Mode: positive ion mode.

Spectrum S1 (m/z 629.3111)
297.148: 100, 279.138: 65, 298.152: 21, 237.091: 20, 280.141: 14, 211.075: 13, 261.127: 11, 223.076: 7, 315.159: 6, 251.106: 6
The ion is C38H45O8+. Confidence 0.99. Retention 3.0 min.
Fragment ions: 315.159 C19H23O4+; 297.148 C19H21O3+; 279.138 C19H19O2+; 261.127 C19H17O+; 251.106 C17H15O2+; 237.091 C16H13O2+; 223.076 C15H11O2+; 211.075 C14H11O2+

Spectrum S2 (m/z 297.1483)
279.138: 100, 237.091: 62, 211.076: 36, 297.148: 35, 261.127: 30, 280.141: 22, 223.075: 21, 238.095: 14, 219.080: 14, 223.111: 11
The ion is C19H21O3+. Confidence 1.00. Retention 3.1 min.
Fragment ions: 297.148 precursor; 279.138 C19H19O2+ (loss of H2O); 261.127 C19H17O+ (loss of 2 H2O); 237.091 C16H13O2+ (loss of C3H8O); 223.111 C16H15O+ (loss of C3H6O2); 223.075 C15H11O2+ (loss of C4H10O); 219.080 C16H11O+ (loss of C3H10O2); 211.076 C14H11O2+ (loss of C5H10O)

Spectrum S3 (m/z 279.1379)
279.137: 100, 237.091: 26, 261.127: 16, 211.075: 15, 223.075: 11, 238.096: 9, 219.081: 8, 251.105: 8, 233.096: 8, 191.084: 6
The ion is C19H19O2+. Confidence 1.00. Retention 3.1 min.
Fragment ions: 279.137 precursor; 261.127 C19H17O+ (loss of H2O); 251.105 C17H15O2+ (loss of C2H4); 237.091 C16H13O2+ (loss of C3H6); 233.096 C17H13O+ (loss of C2H6O); 223.075 C15H11O2+ (loss of C4H8); 219.081 C16H11O+ (loss of C3H8O); 211.075 C14H11O2+ (loss of C5H8); 191.084 C15H11+ (loss of C4H8O2)

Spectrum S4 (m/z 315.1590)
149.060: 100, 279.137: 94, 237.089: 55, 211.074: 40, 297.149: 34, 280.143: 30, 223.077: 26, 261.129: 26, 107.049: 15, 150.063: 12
The ion is C19H23O4+. Another ion of the same compound would help confirm this. Confidence 0.94. Retention 3.1 min.
Fragment ions: 297.149 C19H21O3+ (loss of H2O); 279.137 C19H19O2+ (loss of 2 H2O); 211.074 C14H11O2+; 149.060 C9H9O2+; 107.049 C7H7O+

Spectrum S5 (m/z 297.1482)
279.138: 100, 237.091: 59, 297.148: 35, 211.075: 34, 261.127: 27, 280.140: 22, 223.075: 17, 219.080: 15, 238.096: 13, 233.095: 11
The ion is C19H21O3+. Confidence 1.00. Retention 3.1 min.
Fragment ions: 297.148 precursor; 279.138 C19H19O2+ (loss of H2O); 261.127 C19H17O+ (loss of 2 H2O); 237.091 C16H13O2+ (loss of C3H8O); 233.095 C17H13O+ (loss of C2H8O2); 223.075 C15H11O2+ (loss of C4H10O); 219.080 C16H11O+ (loss of C3H10O2); 211.075 C14H11O2+ (loss of C5H10O)

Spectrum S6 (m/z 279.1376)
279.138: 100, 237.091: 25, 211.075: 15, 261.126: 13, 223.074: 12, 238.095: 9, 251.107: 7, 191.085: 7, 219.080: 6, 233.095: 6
The ion is C19H19O2+. Confidence 1.00. Retention 3.1 min.
Fragment ions: 279.138 precursor; 261.126 C19H17O+ (loss of H2O); 251.107 C17H15O2+ (loss of C2H4); 237.091 C16H13O2+ (loss of C3H6); 233.095 C17H13O+ (loss of C2H6O); 219.080 C16H11O+ (loss of C3H8O); 211.075 C14H11O2+ (loss of C5H8); 191.085 C15H11+ (loss of C4H8O2)

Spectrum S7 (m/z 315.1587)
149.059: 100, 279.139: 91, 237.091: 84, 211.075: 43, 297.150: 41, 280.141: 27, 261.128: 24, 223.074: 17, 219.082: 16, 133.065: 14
The ion is C19H23O4+. Confidence 0.98. Retention 3.1 min.
Fragment ions: 297.150 C19H21O3+ (loss of H2O); 279.139 C19H19O2+ (loss of 2 H2O); 261.128 C19H17O+ (loss of 3 H2O); 237.091 C16H13O2+ (loss of C3H10O2); 211.075 C14H11O2+; 149.059 C9H9O2+; 133.065 C9H9O+

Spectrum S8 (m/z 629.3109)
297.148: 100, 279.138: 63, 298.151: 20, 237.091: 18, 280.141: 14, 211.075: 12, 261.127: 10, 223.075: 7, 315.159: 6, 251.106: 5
The ion is C38H45O8+. Confidence 0.99. Retention 3.1 min.
Fragment ions: 315.159 C19H23O4+; 297.148 C19H21O3+; 279.138 C19H19O2+; 261.127 C19H17O+; 251.106 C17H15O2+; 237.091 C16H13O2+; 223.075 C15H11O2+; 211.075 C14H11O2+

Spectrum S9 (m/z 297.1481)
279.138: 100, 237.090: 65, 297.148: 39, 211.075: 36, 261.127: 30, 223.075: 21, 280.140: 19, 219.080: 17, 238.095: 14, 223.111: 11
The ion is C19H21O3+. Confidence 1.00. Retention 3.1 min.
Fragment ions: 297.148 precursor; 279.138 C19H19O2+ (loss of H2O); 261.127 C19H17O+ (loss of 2 H2O); 237.090 C16H13O2+ (loss of C3H8O); 223.111 C16H15O+ (loss of C3H6O2); 223.075 C15H11O2+ (loss of C4H10O); 219.080 C16H11O+ (loss of C3H10O2); 211.075 C14H11O2+ (loss of C5H10O)

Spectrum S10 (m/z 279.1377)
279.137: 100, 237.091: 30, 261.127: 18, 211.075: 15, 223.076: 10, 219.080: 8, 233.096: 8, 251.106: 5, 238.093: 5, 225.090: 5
The ion is C19H19O2+. Confidence 1.00. Retention 3.1 min.
Fragment ions: 279.137 precursor; 261.127 C19H17O+ (loss of H2O); 251.106 C17H15O2+ (loss of C2H4); 237.091 C16H13O2+ (loss of C3H6); 233.096 C17H13O+ (loss of C2H6O); 225.090 C15H13O2+ (loss of C4H6); 223.076 C15H11O2+ (loss of C4H8); 219.080 C16H11O+ (loss of C3H8O); 211.075 C14H11O2+ (loss of C5H8)

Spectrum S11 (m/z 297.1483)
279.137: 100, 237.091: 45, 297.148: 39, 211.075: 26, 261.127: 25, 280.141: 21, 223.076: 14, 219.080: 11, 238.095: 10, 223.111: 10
The ion is C19H21O3+. Confidence 1.00. Retention 3.1 min.
Fragment ions: 297.148 precursor; 279.137 C19H19O2+ (loss of H2O); 261.127 C19H17O+ (loss of 2 H2O); 237.091 C16H13O2+ (loss of C3H8O); 223.111 C16H15O+ (loss of C3H6O2); 223.076 C15H11O2+ (loss of C4H10O); 219.080 C16H11O+ (loss of C3H10O2); 211.075 C14H11O2+ (loss of C5H10O)

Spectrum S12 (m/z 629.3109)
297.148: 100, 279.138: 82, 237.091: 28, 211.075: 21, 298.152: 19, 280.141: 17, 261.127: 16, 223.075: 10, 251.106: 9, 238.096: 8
The ion is C38H45O8+. Confidence 0.99. Retention 3.1 min.
Fragment ions: 297.148 C19H21O3+; 279.138 C19H19O2+; 261.127 C19H17O+; 251.106 C17H15O2+; 237.091 C16H13O2+; 223.075 C15H11O2+; 211.075 C14H11O2+

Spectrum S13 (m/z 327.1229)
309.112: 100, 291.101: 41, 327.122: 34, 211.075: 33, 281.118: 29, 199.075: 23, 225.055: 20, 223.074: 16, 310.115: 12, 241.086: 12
The ion is C19H19O5+. Confidence 1.00. Retention 3.2 min.
Fragment ions: 327.122 precursor; 309.112 C19H17O4+ (loss of H2O); 291.101 C19H15O3+ (loss of 2 H2O); 281.118 C18H17O3+ (loss of CH2O2); 241.086 C15H13O3+ (loss of C4H6O2); 225.055 C14H9O3+; 211.075 C14H11O2+; 199.075 C13H11O2+

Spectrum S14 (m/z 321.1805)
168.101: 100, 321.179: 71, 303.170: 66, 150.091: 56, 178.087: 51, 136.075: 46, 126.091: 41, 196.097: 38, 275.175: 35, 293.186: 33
Likely formula C17H24N2O4 ([M+H]+, ion C17H25N2O4+). Confidence 0.90. Retention 3.3 min.
Fragment ions: 321.179 precursor; 303.170 C17H23N2O3+ (loss of H2O); 293.186 C16H25N2O3+ (loss of CO); 275.175 C16H23N2O2+ (loss of CH2O2); 196.097 C10H14NO3+; 178.087 C10H12NO2+; 168.101 C9H14NO2+; 150.091 C9H12NO+; 136.075 C8H10NO+; 126.091 C7H12NO+

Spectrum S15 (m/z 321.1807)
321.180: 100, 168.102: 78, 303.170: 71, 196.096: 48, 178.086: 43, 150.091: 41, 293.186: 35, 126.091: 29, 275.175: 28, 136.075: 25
Likely formula C17H24N2O4 ([M+H]+, ion C17H25N2O4+). Confidence 0.91. Retention 3.3 min.
Fragment ions: 321.180 precursor; 303.170 C17H23N2O3+ (loss of H2O); 293.186 C16H25N2O3+ (loss of CO); 275.175 C16H23N2O2+ (loss of CH2O2); 196.096 C10H14NO3+; 178.086 C10H12NO2+; 168.102 C9H14NO2+; 150.091 C9H12NO+; 136.075 C8H10NO+; 126.091 C7H12NO+

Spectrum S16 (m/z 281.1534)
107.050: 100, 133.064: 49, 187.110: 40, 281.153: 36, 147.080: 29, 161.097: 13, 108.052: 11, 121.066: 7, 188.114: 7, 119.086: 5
The ion is C19H21O2+. Confidence 0.98. Retention 3.3 min.
Fragment ions: 281.153 precursor; 161.097 C11H13O+; 147.080 C10H11O+; 133.064 C9H9O+; 119.086 C9H11+; 107.050 C7H7O+

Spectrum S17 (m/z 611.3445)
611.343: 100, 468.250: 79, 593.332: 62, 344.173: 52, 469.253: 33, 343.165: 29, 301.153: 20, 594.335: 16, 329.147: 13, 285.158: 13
Likely formula C33H46N4O7 ([M+H]+, ion C33H47N4O7+). Class: Tetrapyrroles and derivatives. Confidence 0.96. Retention 3.3 min.
Ranked candidates for C33H46N4O7 [M+H]+: CCC1C(C=C2NC(Cc3[nH]c(CC4NC(=O)C(C(C)O)=C4C)c(C)c3CCC(=O)O)=C(CCC(=O)O)C2C)NC(=O)C1C: 6%; CC=C1C(O)NC(Cc2[nH]c(C=c3[nH]c(=C(O)C4NC(=O)C(C)C4CC)c(C)c3CCC(=O)O)c(CCC(=O)O)c2C)C1C: 6%; none of these: 88%
Fragment ions: 611.343 precursor; 593.332 C33H45N4O6+ (loss of H2O); 468.250 C26H34N3O5+; 343.165 C19H23N2O4+; 329.147 C15H23NO7+•; 301.153 C17H21N2O3+; 285.158 C17H21N2O2+

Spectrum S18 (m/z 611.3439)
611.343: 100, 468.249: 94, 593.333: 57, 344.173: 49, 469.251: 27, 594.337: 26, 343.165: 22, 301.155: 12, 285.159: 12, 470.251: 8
Likely formula C33H46N4O7 ([M+H]+, ion C33H47N4O7+). Class: Tetrapyrroles and derivatives. Confidence 0.96. Retention 3.3 min.
Ranked candidates for C33H46N4O7 [M+H]+: CCC1C(C=C2NC(Cc3[nH]c(CC4NC(=O)C(C(C)O)=C4C)c(C)c3CCC(=O)O)=C(CCC(=O)O)C2C)NC(=O)C1C: 6%; CC=C1C(O)NC(Cc2[nH]c(C=c3[nH]c(=C(O)C4NC(=O)C(C)C4CC)c(C)c3CCC(=O)O)c(CCC(=O)O)c2C)C1C: 6%; none of these: 88%
Fragment ions: 611.343 precursor; 593.333 C33H45N4O6+ (loss of H2O); 468.249 C26H34N3O5+; 344.173 C19H24N2O4+•; 343.165 C19H23N2O4+; 301.155 C17H21N2O3+; 285.159 C17H21N2O2+

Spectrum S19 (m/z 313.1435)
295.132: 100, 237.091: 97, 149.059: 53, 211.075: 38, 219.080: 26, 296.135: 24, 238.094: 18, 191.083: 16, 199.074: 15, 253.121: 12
The ion is C19H21O4+. Confidence 1.00. Retention 3.5 min.
Fragment ions: 295.132 C19H19O3+ (loss of H2O); 253.121 C17H17O2+ (loss of C2H4O2); 237.091 C16H13O2+ (loss of C3H8O2); 219.080 C16H11O+ (loss of C3H10O3); 211.075 C14H11O2+; 199.074 C13H11O2+; 149.059 C9H9O2+

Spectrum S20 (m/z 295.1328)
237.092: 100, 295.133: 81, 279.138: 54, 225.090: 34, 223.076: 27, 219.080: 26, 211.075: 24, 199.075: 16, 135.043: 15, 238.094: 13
The ion is C19H19O3+. Confidence 1.00. Retention 3.5 min.
Fragment ions: 295.133 precursor; 237.092 C16H13O2+ (loss of C3H6O); 225.090 C15H13O2+ (loss of C4H6O); 223.076 C15H11O2+ (loss of C4H8O); 219.080 C16H11O+ (loss of C3H8O2); 211.075 C14H11O2+ (loss of C5H8O); 199.075 C13H11O2+ (loss of C6H8O); 135.043 C8H7O2+

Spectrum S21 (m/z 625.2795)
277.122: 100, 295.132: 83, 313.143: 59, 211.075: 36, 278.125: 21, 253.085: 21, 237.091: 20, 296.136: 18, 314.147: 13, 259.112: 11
The ion is C38H41O8+. Confidence 0.99. Retention 3.5 min.
Fragment ions: 313.143 C19H21O4+; 295.132 C19H19O3+; 277.122 C19H17O2+; 259.112 C19H15O+; 253.085 C16H13O3+; 237.091 C16H13O2+; 211.075 C14H11O2+

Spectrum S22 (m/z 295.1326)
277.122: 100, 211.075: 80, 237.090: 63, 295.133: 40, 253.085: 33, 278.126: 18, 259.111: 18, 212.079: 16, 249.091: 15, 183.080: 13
The ion is C19H19O3+. Confidence 1.00. Retention 3.5 min.
Fragment ions: 295.133 precursor; 277.122 C19H17O2+ (loss of H2O); 259.111 C19H15O+ (loss of 2 H2O); 253.085 C16H13O3+ (loss of C3H6); 249.091 C17H13O2+ (loss of C2H6O); 237.090 C16H13O2+ (loss of C3H6O); 211.075 C14H11O2+ (loss of C5H8O); 183.080 C13H11O+

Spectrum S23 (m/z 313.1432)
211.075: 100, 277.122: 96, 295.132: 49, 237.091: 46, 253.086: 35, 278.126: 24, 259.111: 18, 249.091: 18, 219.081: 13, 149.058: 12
The ion is C19H21O4+. Confidence 1.00. Retention 3.5 min.
Fragment ions: 295.132 C19H19O3+ (loss of H2O); 277.122 C19H17O2+ (loss of 2 H2O); 259.111 C19H15O+ (loss of 3 H2O); 253.086 C16H13O3+ (loss of C3H8O); 249.091 C17H13O2+ (loss of C2H8O2); 237.091 C16H13O2+ (loss of C3H8O2); 219.081 C16H11O+ (loss of C3H10O3); 211.075 C14H11O2+

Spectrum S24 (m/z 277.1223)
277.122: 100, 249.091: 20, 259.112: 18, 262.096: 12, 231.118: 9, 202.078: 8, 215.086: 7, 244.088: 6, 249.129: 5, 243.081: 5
The ion is C19H17O2+. Confidence 1.00. Retention 3.5 min.
Fragment ions: 277.122 precursor; 259.112 C19H15O+ (loss of H2O); 249.091 C17H13O2+ (loss of C2H4); 244.088 C18H12O+•; 243.081 C18H11O+ (loss of CH6O); 231.118 C18H15+ (loss of CH2O2); 215.086 C17H11+ (loss of C2H6O2); 202.078 C16H10+•

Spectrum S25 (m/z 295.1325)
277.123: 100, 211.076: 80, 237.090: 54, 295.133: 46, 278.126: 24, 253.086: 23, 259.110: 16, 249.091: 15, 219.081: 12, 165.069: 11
The ion is C19H19O3+. Confidence 1.00. Retention 3.6 min.
Fragment ions: 295.133 precursor; 277.123 C19H17O2+ (loss of H2O); 259.110 C19H15O+ (loss of 2 H2O); 253.086 C16H13O3+ (loss of C3H6); 249.091 C17H13O2+ (loss of C2H6O); 237.090 C16H13O2+ (loss of C3H6O); 219.081 C16H11O+ (loss of C3H8O2); 211.076 C14H11O2+ (loss of C5H8O); 165.069 C13H9+

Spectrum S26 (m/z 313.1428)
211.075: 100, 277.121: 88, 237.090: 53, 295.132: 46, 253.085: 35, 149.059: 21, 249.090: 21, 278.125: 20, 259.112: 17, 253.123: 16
The ion is C19H21O4+. Confidence 1.00. Retention 3.6 min.
Fragment ions: 295.132 C19H19O3+ (loss of H2O); 277.121 C19H17O2+ (loss of 2 H2O); 259.112 C19H15O+ (loss of 3 H2O); 253.123 C17H17O2+ (loss of C2H4O2); 253.085 C16H13O3+ (loss of C3H8O); 249.090 C17H13O2+ (loss of C2H8O2); 237.090 C16H13O2+ (loss of C3H8O2); 211.075 C14H11O2+; 149.059 C9H9O2+

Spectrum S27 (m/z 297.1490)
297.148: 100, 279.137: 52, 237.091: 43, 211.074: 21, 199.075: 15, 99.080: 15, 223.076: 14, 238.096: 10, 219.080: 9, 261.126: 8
The ion is C19H21O3+. Confidence 1.00. Retention 3.7 min.
Fragment ions: 297.148 precursor; 279.137 C19H19O2+ (loss of H2O); 261.126 C19H17O+ (loss of 2 H2O); 237.091 C16H13O2+ (loss of C3H8O); 223.076 C15H11O2+ (loss of C4H10O); 219.080 C16H11O+ (loss of C3H10O2); 211.074 C14H11O2+ (loss of C5H10O); 199.075 C13H11O2+ (loss of C6H10O); 99.080 C6H11O+

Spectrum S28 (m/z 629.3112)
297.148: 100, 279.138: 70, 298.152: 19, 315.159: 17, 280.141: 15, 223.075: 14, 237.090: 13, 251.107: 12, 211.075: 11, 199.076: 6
The ion is C38H45O8+. Confidence 0.99. Retention 3.7 min.
Fragment ions: 315.159 C19H23O4+; 297.148 C19H21O3+; 279.138 C19H19O2+; 251.107 C17H15O2+; 237.090 C16H13O2+; 223.075 C15H11O2+; 211.075 C14H11O2+; 199.076 C13H11O2+

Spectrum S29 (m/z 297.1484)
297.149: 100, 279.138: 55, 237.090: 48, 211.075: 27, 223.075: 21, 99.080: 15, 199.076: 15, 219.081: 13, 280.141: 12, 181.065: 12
The ion is C19H21O3+. Confidence 1.00. Retention 3.7 min.
Fragment ions: 297.149 precursor; 279.138 C19H19O2+ (loss of H2O); 237.090 C16H13O2+ (loss of C3H8O); 223.075 C15H11O2+ (loss of C4H10O); 219.081 C16H11O+ (loss of C3H10O2); 211.075 C14H11O2+ (loss of C5H10O); 199.076 C13H11O2+ (loss of C6H10O); 181.065 C13H9O+; 99.080 C6H11O+

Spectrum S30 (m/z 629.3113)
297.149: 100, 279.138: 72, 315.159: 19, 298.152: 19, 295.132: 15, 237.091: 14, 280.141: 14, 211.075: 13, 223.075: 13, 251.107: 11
The ion is C38H45O8+. Confidence 0.99. Retention 3.7 min.
Fragment ions: 315.159 C19H23O4+; 297.149 C19H21O3+; 295.132 C19H19O3+; 279.138 C19H19O2+; 251.107 C17H15O2+; 237.091 C16H13O2+; 223.075 C15H11O2+; 211.075 C14H11O2+

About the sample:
Organism: Homo sapiens
Mass spectrometer: maXis
Study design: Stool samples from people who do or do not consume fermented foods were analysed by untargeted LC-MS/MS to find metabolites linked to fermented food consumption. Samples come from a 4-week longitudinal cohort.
Sample metadata: material: feces
Data set: Danone fermentation study
Accession: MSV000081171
